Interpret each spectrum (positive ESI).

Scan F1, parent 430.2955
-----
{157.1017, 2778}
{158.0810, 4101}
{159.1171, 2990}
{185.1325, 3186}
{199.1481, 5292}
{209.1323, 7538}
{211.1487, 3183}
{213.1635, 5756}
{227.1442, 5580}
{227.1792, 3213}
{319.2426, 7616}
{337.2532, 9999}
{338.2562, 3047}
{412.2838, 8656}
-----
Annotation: Composition C26H40NO4+; not identified further. RT 287 s.
Assigned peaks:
  m/z 412.2838 C26H38NO3+
  m/z 337.2532 C24H33O+
  m/z 319.2426 C24H31+
  m/z 227.1792 C17H23+
  m/z 213.1635 C16H21+
  m/z 211.1487 C16H19+
  m/z 209.1323 C16H17+
  m/z 199.1481 C15H19+
  m/z 185.1325 C14H17+
  m/z 159.1171 C12H15+
  m/z 158.0810 C7H12NO3+
  m/z 157.1017 C12H13+

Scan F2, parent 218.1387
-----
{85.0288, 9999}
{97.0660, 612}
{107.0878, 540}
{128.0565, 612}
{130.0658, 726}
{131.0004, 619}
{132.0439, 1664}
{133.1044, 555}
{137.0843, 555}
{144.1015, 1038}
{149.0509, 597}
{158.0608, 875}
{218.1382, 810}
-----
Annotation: Composition C10H20NO4+; not identified further. RT 25 s.
Assigned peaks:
  m/z 218.1382 precursor
  m/z 144.1015 C7H14NO2+
  m/z 130.0658 C9H8N+
  m/z 85.0288 C4H5O2+

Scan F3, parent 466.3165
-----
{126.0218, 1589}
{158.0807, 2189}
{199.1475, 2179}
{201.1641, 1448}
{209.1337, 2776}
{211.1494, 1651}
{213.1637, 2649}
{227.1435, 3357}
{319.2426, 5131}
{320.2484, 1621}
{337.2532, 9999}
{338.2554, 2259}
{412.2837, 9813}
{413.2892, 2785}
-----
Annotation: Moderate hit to glycocholic acid, CC(CCC(=O)NCC(=O)O)C1CCC2C3C(O)CC4CC(O)CCC4(C)C3CC(O)C12C; C26H43NO6 as [M+H]+. The formula is firmer than the structure. RT 293 s.
Assigned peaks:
  m/z 412.2837 C26H38NO3+
  m/z 337.2532 C24H33O+
  m/z 319.2426 C24H31+
  m/z 227.1435 C16H19O+
  m/z 213.1637 C16H21+
  m/z 201.1641 C15H21+
  m/z 199.1475 C15H19+
  m/z 158.0807 C7H12NO3+

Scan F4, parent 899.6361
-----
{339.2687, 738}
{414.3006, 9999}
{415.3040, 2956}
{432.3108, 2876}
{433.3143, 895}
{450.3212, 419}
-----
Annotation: Composition C52H87N2O10+; not identified further. RT 319 s.
Possible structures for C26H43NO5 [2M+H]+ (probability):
  Glycoursodeoxycholic acid, CC(CCC(=O)NCC(=O)O)C1CCC2C3C(O)CC4CC(O)CCC4(C)C3CCC12C (30%)
  glycodeoxycholic acid, CC(CCC(=O)NCC(=O)O)C1CCC2C3CCC4CC(O)CCC4(C)C3CC(O)C12C (6%)
  Glycohyodeoxycholic acid, CC(CCC(=O)NCC(=O)O)C1CCC2C3CC(O)C4CC(O)CCC4(C)C3CCC12C (5%)
  none of these (59%)
Assigned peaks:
  m/z 450.3212 C26H44NO5+
  m/z 432.3108 C26H42NO4+
  m/z 414.3006 C26H40NO3+
  m/z 339.2687 C24H35O+

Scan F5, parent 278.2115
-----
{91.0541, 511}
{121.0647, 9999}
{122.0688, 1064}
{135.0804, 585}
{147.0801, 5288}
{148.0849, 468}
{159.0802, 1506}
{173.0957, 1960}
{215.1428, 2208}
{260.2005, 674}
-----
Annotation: Venlafaxine, C17H27NO2, [M+H]+, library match (level 2). SMILES COc1ccc(C(CN(C)C)C2(O)CCCCC2)cc1. RT 220 s.
Assigned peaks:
  m/z 260.2005 C17H26NO+
  m/z 215.1428 C15H19O+
  m/z 147.0801 C10H11O+
  m/z 135.0804 C9H11O+
  m/z 121.0647 C8H9O+

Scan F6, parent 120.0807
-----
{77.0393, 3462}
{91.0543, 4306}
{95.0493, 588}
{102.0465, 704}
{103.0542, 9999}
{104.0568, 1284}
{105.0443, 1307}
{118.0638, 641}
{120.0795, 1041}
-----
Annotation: Composition C8H10N+; not identified further. RT 30 s.
Assigned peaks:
  m/z 120.0795 precursor
  m/z 103.0542 C8H7+
  m/z 91.0543 C7H7+
  m/z 77.0393 C6H5+

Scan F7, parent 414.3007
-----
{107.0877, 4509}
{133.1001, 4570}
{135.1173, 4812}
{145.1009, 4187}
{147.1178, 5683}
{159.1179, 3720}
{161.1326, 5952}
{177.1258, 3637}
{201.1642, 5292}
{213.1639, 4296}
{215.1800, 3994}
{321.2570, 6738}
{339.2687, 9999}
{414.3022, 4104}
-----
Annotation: Composition C26H40NO3+; not identified further. RT 257 s.
Assigned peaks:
  m/z 414.3022 precursor
  m/z 339.2687 C24H35O+
  m/z 321.2570 C24H33+
  m/z 215.1800 C16H23+
  m/z 213.1639 C16H21+
  m/z 201.1642 C15H21+
  m/z 161.1326 C12H17+
  m/z 147.1178 C11H15+
  m/z 145.1009 C11H13+
  m/z 135.1173 C10H15+

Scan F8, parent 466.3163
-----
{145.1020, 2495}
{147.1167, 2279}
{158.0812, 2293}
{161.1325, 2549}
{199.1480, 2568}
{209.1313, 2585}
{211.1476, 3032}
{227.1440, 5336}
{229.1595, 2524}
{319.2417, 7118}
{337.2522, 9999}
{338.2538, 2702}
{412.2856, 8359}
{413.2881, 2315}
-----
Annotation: C26H43NO6, seen as [M+H]+. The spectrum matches glycocholic acid, C(=O)(CCC(C)C1CCC2C3C(O)CC4CC(O)CCC4(C)C3CC(O)C12C)NCC(=O)O (MSI level 2). Alternative with the same formula: glycohyocholic acid (CC(CCC(=O)NCC(=O)O)C1CCC2C3C(O)C(O)C4CC(O)CCC4(C)C3CCC12C). RT 264 s.
Assigned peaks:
  m/z 412.2856 C26H38NO3+
  m/z 337.2522 C24H33O+
  m/z 319.2417 C24H31+
  m/z 229.1595 C16H21O+
  m/z 227.1440 C16H19O+
  m/z 211.1476 C16H19+
  m/z 199.1480 C15H19+
  m/z 161.1325 C12H17+
  m/z 158.0812 C7H12NO3+
  m/z 147.1167 C11H15+
  m/z 145.1020 C11H13+

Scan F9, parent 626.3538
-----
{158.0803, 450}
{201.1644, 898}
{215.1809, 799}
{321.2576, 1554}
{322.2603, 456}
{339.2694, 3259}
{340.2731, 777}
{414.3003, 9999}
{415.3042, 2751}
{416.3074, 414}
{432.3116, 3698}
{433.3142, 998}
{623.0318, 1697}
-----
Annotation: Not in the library, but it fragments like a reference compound (CC(CCC(=O)O)C1CCC2C3CCC4CC(OC5OC(C(=O)O)C(O)C(O)C5O)CCC4(C)C3CC(O)C12C) offset by +57.0215 = +C2H3NO. Ion C32H52NO11+, neutral C32H51NO11. Treat the relationship as a lead only. RT 290 s.
Assigned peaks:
  m/z 414.3003 C26H40NO3+
  m/z 339.2694 C24H35O+
  m/z 321.2576 C24H33+
  m/z 201.1644 C15H21+

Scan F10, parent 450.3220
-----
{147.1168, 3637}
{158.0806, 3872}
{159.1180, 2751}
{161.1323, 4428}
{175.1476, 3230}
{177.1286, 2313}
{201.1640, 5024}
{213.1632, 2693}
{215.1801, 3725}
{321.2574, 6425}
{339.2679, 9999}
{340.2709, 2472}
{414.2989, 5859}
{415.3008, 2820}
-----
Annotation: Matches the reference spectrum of Glycoursodeoxycholic acid. Formula C26H43NO5, ion [M+H]+, structure CC(CCC(=O)NCC(=O)O)C1CCC2C3C(O)CC4CC(O)CCC4(C)C3CCC12C. Ambiguous: glycodeoxycholic acid (CC(CCC(=O)NCC(=O)O)C1CCC2C3CCC4CC(O)CCC4(C)C3CC(O)C12C) fits too. RT 290 s.
Assigned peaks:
  m/z 414.2989 C26H40NO3+
  m/z 339.2679 C24H35O+
  m/z 321.2574 C24H33+
  m/z 215.1801 C16H23+
  m/z 213.1632 C16H21+
  m/z 201.1640 C15H21+
  m/z 175.1476 C13H19+
  m/z 161.1323 C12H17+
  m/z 158.0806 C7H12NO3+
  m/z 147.1168 C11H15+

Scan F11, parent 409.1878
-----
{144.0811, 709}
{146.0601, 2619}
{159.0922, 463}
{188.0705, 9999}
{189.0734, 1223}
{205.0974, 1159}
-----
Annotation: Composition C22H25N4O4+; not identified further. RT 59 s.
Possible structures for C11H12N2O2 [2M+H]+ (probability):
  Tryptophan, NC(Cc1c[nH]c2ccccc12)C(=O)O (30%)
  none of these (70%)
Assigned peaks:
  m/z 205.0974 C11H13N2O2+
  m/z 188.0705 C11H10NO2+
  m/z 159.0922 C10H11N2+
  m/z 146.0601 C9H8NO+
  m/z 144.0811 C10H10N+

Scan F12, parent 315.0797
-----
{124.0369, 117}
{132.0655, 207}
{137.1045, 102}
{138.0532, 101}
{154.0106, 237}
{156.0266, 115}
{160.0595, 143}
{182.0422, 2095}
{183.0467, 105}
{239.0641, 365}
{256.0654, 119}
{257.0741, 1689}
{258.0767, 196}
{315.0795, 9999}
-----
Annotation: EDTA, C10H16N2O8, [M+Na]+, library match (level 2). SMILES C(C(=O)O)N(CCN(CC(=O)O)CC(=O)O)CC(=O)O. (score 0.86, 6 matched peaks). RT 17 s.
Assigned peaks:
  m/z 315.0795 precursor
  m/z 257.0741 C8H14N2NaO6+
  m/z 239.0641 C8H12N2NaO5+
  m/z 182.0422 C6H9NNaO4+
  m/z 156.0266 C4H7NNaO4+
  m/z 154.0106 C4H5NNaO4+
  m/z 138.0532 C5H9NNaO2+

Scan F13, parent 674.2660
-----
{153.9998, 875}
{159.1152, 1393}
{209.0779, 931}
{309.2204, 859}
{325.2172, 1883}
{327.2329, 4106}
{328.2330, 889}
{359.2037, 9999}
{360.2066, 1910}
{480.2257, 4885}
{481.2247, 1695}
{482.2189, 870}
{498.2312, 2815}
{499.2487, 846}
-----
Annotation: Level 4: C30H34F3N9O6 | [M+H]+. RT 243 s.

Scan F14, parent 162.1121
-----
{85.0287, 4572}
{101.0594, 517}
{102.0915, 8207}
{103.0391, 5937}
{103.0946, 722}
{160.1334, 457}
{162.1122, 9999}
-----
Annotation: Composition C7H16NO3+; not identified further. RT 16 s.
Assigned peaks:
  m/z 162.1122 precursor
  m/z 103.0391 C4H7O3+
  m/z 102.0915 C5H12NO+
  m/z 101.0594 C5H9O2+
  m/z 85.0287 C4H5O2+

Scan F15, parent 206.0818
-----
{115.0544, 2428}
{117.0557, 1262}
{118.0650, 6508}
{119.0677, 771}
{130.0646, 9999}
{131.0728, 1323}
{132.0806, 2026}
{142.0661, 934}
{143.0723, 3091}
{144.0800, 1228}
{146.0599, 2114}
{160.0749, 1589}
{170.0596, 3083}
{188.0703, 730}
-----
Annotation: [M+H]+ of Indolelactic acid (C11H11NO3); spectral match. c1ccc2[nH]cc(CC(O)C(=O)O)c2c1. RT 183 s.
Assigned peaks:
  m/z 188.0703 C11H10NO2+
  m/z 170.0596 C11H8NO+
  m/z 160.0749 C10H10NO+
  m/z 146.0599 C9H8NO+
  m/z 144.0800 C10H10N+
  m/z 143.0723 C10H9N+•
  m/z 142.0661 C10H8N+
  m/z 132.0806 C9H10N+
  m/z 131.0728 C9H9N+•
  m/z 130.0646 C9H8N+ indolylmethyl (quinolinium)
  m/z 118.0650 C8H8N+
  m/z 115.0544 C9H7+

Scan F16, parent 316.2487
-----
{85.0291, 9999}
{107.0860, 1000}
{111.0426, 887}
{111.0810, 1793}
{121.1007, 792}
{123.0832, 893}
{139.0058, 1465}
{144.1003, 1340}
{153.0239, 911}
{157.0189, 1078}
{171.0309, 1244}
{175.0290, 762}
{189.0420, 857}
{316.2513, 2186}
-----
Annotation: Composition C17H34NO4+; not identified further. RT 298 s.
Assigned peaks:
  m/z 316.2513 precursor
  m/z 121.1007 C9H13+
  m/z 111.0810 C7H11O+
  m/z 107.0860 C8H11+
  m/z 85.0291 C4H5O2+

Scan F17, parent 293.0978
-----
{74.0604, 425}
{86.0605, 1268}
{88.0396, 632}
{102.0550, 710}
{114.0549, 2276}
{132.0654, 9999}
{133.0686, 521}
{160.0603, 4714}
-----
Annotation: EDTA, C10H16N2O8, [M+H]+, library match (level 2). SMILES N(CCN(CC(=O)O)CC(=O)O)(CC(=O)O)CC(=O)O. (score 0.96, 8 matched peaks). RT 17 s.
Assigned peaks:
  m/z 160.0603 C6H10NO4+
  m/z 132.0654 C5H10NO3+
  m/z 114.0549 C5H8NO2+
  m/z 102.0550 C4H8NO2+
  m/z 88.0396 C3H6NO2+
  m/z 86.0605 C4H8NO+
  m/z 74.0604 C3H8NO+

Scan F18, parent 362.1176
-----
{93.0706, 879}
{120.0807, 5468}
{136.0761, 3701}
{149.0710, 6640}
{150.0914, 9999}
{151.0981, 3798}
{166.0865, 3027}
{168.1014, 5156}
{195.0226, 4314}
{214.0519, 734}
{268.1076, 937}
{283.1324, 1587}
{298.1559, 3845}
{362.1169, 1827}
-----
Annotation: Tentative: Omeprazole sulfone (C17H19N3O4S, [M+H]+), COc1ccc2[nH]c(S(=O)(=O)Cc3ncc(C)c(OC)c3C)nc2c1, or a close isomer. RT 235 s.
Assigned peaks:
  m/z 362.1169 precursor
  m/z 298.1559 C17H20N3O2+
  m/z 283.1324 C16H17N3O2+•
  m/z 168.1014 C9H14NO2+
  m/z 166.0865 C9H12NO2+
  m/z 150.0914 C9H12NO+
  m/z 149.0710 C8H9N2O+
  m/z 136.0761 C8H10NO+
  m/z 120.0807 C8H10N+
  m/z 93.0706 C7H9+

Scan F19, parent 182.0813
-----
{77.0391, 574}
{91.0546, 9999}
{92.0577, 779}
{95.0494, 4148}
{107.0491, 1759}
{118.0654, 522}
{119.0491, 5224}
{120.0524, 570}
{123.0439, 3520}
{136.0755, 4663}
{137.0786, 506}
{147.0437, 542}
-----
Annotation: Putatively Tyrosine (C9H11NO3, [M+H]+): c1(CC(N)C(=O)O)ccc(O)cc1. RT 20 s.
Assigned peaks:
  m/z 147.0437 C9H7O2+
  m/z 136.0755 C8H10NO+ tyrosine immonium
  m/z 119.0491 C8H7O+
  m/z 118.0654 C8H8N+
  m/z 107.0491 C7H7O+ hydroxybenzyl
  m/z 95.0494 C6H7O+
  m/z 91.0546 C7H7+ benzyl/tropylium
  m/z 77.0391 C6H5+ phenyl

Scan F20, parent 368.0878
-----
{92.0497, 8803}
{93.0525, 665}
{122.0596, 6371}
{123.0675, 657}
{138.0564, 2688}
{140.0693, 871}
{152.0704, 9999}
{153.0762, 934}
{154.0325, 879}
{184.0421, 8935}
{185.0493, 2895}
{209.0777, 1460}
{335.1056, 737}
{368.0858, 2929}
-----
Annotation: Neutral formula C16H15F2N3O3S ([M+H]+); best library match Pantoprazole sulfide, SMILES COc1ccnc(CSc2nc3cc(OC(F)F)ccc3[nH]2)c1OC. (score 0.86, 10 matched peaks). RT 241 s.
Assigned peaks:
  m/z 368.0858 precursor
  m/z 184.0421 C8H10NO2S+
  m/z 152.0704 C8H10NO2+
  m/z 138.0564 C4H9FNO3+
  m/z 122.0596 C7H8NO+

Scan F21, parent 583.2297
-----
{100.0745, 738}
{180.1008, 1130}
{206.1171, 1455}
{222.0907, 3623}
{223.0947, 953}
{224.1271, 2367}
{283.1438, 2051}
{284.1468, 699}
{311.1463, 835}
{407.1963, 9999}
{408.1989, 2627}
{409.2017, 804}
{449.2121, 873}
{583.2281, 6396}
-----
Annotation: C30H35N2O10+; most likely C30H34N2O10 as [M+H]+. No structure assigned. RT 250 s.
Possible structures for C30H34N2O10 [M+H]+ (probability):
  COc1ccccc1OCCNCC(COc1cccc2[nH]c3ccccc3c12)OC1OC(C(=O)O)C(O)C(O)C1O (30%)
  COc1ccccc1OCCN(CC(O)COc1cccc2[nH]c3ccccc3c12)C1OC(C(=O)O)C(O)C(O)C1O (24%)
  COc1ccccc1OCCNCC(O)COc1cccc2c1c1ccccc1n2C1OC(C(=O)O)C(O)C(O)C1O (in silico) (4%)
  COc1ccccc1OCCNCC(COC1OC(C(=O)O)C(O)C(O)C1O)Oc1cccc2[nH]c3ccccc3c12 (3%)
  none of these (39%)
Assigned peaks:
  m/z 583.2281 precursor
  m/z 407.1963 C24H27N2O4+
  m/z 283.1438 C17H19N2O2+
  m/z 222.0907 C15H12NO+
  m/z 206.1171 C12H16NO2+

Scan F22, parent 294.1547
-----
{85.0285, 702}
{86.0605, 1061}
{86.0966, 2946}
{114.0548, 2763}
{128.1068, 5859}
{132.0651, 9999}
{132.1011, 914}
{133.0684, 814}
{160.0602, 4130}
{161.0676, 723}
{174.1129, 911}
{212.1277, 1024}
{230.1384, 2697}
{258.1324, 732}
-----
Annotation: C12H24NO7+; most likely C12H23NO7 as [M+H]+. No structure assigned. Likely class: Carboxylic acids and derivatives. RT 28 s.
Assigned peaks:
  m/z 230.1384 C11H20NO4+
  m/z 212.1277 C11H18NO3+
  m/z 174.1129 C8H16NO3+
  m/z 160.0602 C6H10NO4+
  m/z 132.1011 C6H14NO2+
  m/z 132.0651 C5H10NO3+
  m/z 128.1068 C7H14NO+
  m/z 114.0548 C5H8NO2+
  m/z 86.0966 C5H12N+
  m/z 86.0605 C4H8NO+
  m/z 85.0285 C4H5O2+

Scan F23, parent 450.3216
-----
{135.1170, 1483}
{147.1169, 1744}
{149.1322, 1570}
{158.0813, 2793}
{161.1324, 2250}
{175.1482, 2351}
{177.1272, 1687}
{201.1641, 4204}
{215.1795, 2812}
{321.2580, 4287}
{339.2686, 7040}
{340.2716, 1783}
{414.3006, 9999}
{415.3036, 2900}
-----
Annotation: [M+H]+, C26H43NO5, CC(CCC(=O)NCC(=O)O)C1CCC2C3C(O)CC4CC(O)CCC4(C)C3CCC12C, Glycoursodeoxycholic acid [level 2] The spectrum does not separate it from glycodeoxycholic acid (CC(CCC(=O)NCC(=O)O)C1CCC2C3CCC4CC(O)CCC4(C)C3CC(O)C12C). RT 319 s.
Assigned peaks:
  m/z 414.3006 C26H40NO3+
  m/z 339.2686 C24H35O+
  m/z 321.2580 C24H33+
  m/z 215.1795 C16H23+
  m/z 201.1641 C15H21+
  m/z 177.1272 C12H17O+
  m/z 175.1482 C13H19+
  m/z 161.1324 C12H17+
  m/z 158.0813 C7H12NO3+
  m/z 149.1322 C11H17+
  m/z 147.1169 C11H15+
  m/z 135.1170 C10H15+

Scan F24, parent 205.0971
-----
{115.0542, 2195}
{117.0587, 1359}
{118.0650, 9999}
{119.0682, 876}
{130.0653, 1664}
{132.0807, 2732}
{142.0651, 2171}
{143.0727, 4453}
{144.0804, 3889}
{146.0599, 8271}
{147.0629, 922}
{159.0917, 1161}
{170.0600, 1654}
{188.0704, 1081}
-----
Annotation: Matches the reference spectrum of Tryptophan. Formula C11H12N2O2, ion [M+H]+, structure NC(Cc1c[nH]c2ccccc12)C(=O)O. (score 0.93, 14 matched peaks). RT 57 s.
Assigned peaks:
  m/z 188.0704 C11H10NO2+
  m/z 170.0600 C11H8NO+
  m/z 159.0917 C10H11N2+ tryptophan immonium
  m/z 146.0599 C9H8NO+
  m/z 144.0804 C10H10N+
  m/z 143.0727 C10H9N+•
  m/z 142.0651 C10H8N+
  m/z 132.0807 C9H10N+
  m/z 130.0653 C9H8N+ indolylmethyl (quinolinium)
  m/z 118.0650 C8H8N+
  m/z 115.0542 C9H7+

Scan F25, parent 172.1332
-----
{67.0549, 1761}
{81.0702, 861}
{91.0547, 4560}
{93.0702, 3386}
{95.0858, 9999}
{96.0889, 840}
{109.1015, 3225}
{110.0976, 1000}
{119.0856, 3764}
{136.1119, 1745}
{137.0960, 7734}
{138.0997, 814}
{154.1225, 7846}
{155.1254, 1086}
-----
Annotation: Neutral formula C9H17NO2 ([M+H]+); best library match gabapentin, SMILES O=C(O)CC1(CN)CCCCC1. RT 70 s.
Assigned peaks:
  m/z 154.1225 C9H16NO+
  m/z 137.0960 C9H13O+
  m/z 136.1119 C9H14N+
  m/z 119.0856 C9H11+
  m/z 109.1015 C8H13+
  m/z 95.0858 C7H11+
  m/z 93.0702 C7H9+
  m/z 91.0547 C7H7+
  m/z 81.0702 C6H9+
  m/z 67.0549 C5H7+

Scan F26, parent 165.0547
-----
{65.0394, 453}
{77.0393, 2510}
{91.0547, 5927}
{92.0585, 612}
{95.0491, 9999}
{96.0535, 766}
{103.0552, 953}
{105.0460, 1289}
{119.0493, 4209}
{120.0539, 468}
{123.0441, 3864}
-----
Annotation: Composition C9H9O3+; not identified further. RT 20 s.
Assigned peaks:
  m/z 119.0493 C8H7O+
  m/z 103.0552 C8H7+
  m/z 95.0491 C6H7O+
  m/z 91.0547 C7H7+
  m/z 77.0393 C6H5+
  m/z 65.0394 C5H5+

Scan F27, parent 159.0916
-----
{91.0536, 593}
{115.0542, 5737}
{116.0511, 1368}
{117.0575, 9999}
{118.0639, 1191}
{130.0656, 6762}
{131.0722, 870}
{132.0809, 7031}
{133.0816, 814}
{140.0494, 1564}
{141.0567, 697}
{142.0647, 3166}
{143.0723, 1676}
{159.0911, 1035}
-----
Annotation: C10H11N2+; most likely C10H10N2 as [M+H]+. No structure assigned. RT 59 s.
Possible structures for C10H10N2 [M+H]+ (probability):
  1,2,3,4-tetrahydropyrrolo[2,3-b]indole, c1ccc2c3c([nH]c2c1)NCC3 (39%)
  3-(aziridin-2-yl)-1H-indole, c1ccc2c(C3CN3)c[nH]c2c1 (10%)
  2-(1H-indol-3-yl)ethanimine, N=CCc1c[nH]c2ccccc12 (6%)
  none of these (45%)
Assigned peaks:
  m/z 159.0911 precursor
  m/z 143.0723 C10H9N+•
  m/z 142.0647 C10H8N+
  m/z 132.0809 C9H10N+
  m/z 130.0656 C9H8N+
  m/z 117.0575 C8H7N+•
  m/z 115.0542 C9H7+
  m/z 91.0536 C7H7+

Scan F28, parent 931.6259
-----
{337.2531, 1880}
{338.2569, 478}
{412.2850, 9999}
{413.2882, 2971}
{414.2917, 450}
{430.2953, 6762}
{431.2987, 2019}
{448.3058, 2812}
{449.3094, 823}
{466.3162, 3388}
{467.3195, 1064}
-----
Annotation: Composition C52H87N2O12+; not identified further. RT 287 s.
Possible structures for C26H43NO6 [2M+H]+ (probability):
  glycocholic acid, CC(CCC(=O)NCC(=O)O)C1CCC2C3C(O)CC4CC(O)CCC4(C)C3CC(O)C12C (30%)
  none of these (70%)
Assigned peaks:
  m/z 466.3162 C26H44NO6+
  m/z 448.3058 C26H42NO5+
  m/z 430.2953 C26H40NO4+
  m/z 412.2850 C26H38NO3+
  m/z 337.2531 C24H33O+

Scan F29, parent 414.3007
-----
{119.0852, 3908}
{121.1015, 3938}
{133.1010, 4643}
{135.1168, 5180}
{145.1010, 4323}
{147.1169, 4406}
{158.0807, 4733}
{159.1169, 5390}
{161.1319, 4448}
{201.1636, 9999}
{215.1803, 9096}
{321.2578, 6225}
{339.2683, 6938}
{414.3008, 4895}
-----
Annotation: Composition C26H40NO3+; not identified further. Likely class: Steroids and steroid derivatives. Possibly formed in the source. RT 320 s.
Assigned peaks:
  m/z 414.3008 precursor
  m/z 339.2683 C24H35O+
  m/z 321.2578 C24H33+
  m/z 215.1803 C16H23+
  m/z 201.1636 C15H21+
  m/z 161.1319 C12H17+
  m/z 159.1169 C12H15+
  m/z 158.0807 C7H12NO3+
  m/z 147.1169 C11H15+
  m/z 145.1010 C11H13+
  m/z 135.1168 C10H15+
  m/z 133.1010 C10H13+
  m/z 121.1015 C9H13+
  m/z 119.0852 C9H11+

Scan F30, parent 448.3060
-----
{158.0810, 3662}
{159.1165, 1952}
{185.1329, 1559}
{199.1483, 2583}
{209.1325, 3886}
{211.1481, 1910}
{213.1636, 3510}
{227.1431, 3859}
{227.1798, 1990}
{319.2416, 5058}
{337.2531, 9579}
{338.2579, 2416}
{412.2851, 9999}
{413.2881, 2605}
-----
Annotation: Composition C26H42NO5+; not identified further. RT 287 s.
Assigned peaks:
  m/z 412.2851 C26H38NO3+
  m/z 337.2531 C24H33O+
  m/z 319.2416 C24H31+
  m/z 227.1798 C17H23+
  m/z 227.1431 C16H19O+
  m/z 213.1636 C16H21+
  m/z 211.1481 C16H19+
  m/z 209.1325 C16H17+
  m/z 199.1483 C15H19+
  m/z 185.1329 C14H17+
  m/z 159.1165 C12H15+
  m/z 158.0810 C7H12NO3+

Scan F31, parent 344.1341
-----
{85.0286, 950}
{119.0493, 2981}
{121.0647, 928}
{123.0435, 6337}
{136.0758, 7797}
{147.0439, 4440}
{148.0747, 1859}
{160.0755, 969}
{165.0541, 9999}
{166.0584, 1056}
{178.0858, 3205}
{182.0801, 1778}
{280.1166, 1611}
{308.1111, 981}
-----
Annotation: C15H22NO8+; most likely C15H21NO8 as [M+H]+. No structure assigned. Likely class: Carboxylic acids and derivatives. RT 25 s.
Possible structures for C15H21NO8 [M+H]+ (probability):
  O=C(O)C(Cc1ccc(O)cc1)NC1OC(CO)C(O)C(O)C1O (43%)
  beta-Glucopyranosyl-O-tyrosine, NC(Cc1ccc(OC2OC(CO)C(O)C(O)C2O)cc1)C(=O)O (17%)
  none of these (40%)
Assigned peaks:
  m/z 178.0858 C10H12NO2+
  m/z 165.0541 C9H9O3+
  m/z 160.0755 C10H10NO+
  m/z 147.0439 C9H7O2+
  m/z 136.0758 C8H10NO+
  m/z 121.0647 C8H9O+
  m/z 119.0493 C8H7O+
  m/z 85.0286 C4H5O2+

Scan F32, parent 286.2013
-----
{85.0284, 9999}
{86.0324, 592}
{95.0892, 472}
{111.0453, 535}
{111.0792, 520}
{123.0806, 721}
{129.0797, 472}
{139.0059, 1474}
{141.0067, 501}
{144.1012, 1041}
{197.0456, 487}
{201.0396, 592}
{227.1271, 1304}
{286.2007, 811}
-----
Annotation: Fragments are those of a acylcarnitine. Mass fits CAR 8:1, C15H27NO4, as [M+H]+. RT 223 s.
Assigned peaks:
  m/z 286.2007 precursor
  m/z 227.1271 C12H19O4+
  m/z 144.1012 C7H14NO2+
  m/z 85.0284 C4H5O2+

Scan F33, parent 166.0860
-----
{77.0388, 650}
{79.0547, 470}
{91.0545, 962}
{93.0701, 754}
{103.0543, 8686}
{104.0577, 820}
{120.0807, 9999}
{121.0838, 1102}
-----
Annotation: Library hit: Phenylalanine; C9H11NO2; [M+H]+; NC(Cc1ccccc1)C(=O)O. No standard was run, so an isomer is possible. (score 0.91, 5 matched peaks). RT 30 s.
Assigned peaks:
  m/z 120.0807 C8H10N+ phenylalanine immonium
  m/z 103.0543 C8H7+
  m/z 93.0701 C7H9+
  m/z 91.0545 C7H7+ benzyl/tropylium
  m/z 79.0547 C6H7+

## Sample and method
Organism or sample type: Homo sapiens
Acquired on: maXis
Preparation in this study: Plasma extracted with methanol, resuspended in 50% methanol; RP-HPLC C18 column, LC-MS/MS on maXis.
Sample: method: RP-HPLC C18, LC-MS/MS, maXis; material: plasma; dose: 1x dilution; extract: methanol, resuspended in 50% methanol
Project: HE test - plasma - untargeted MS
MassIVE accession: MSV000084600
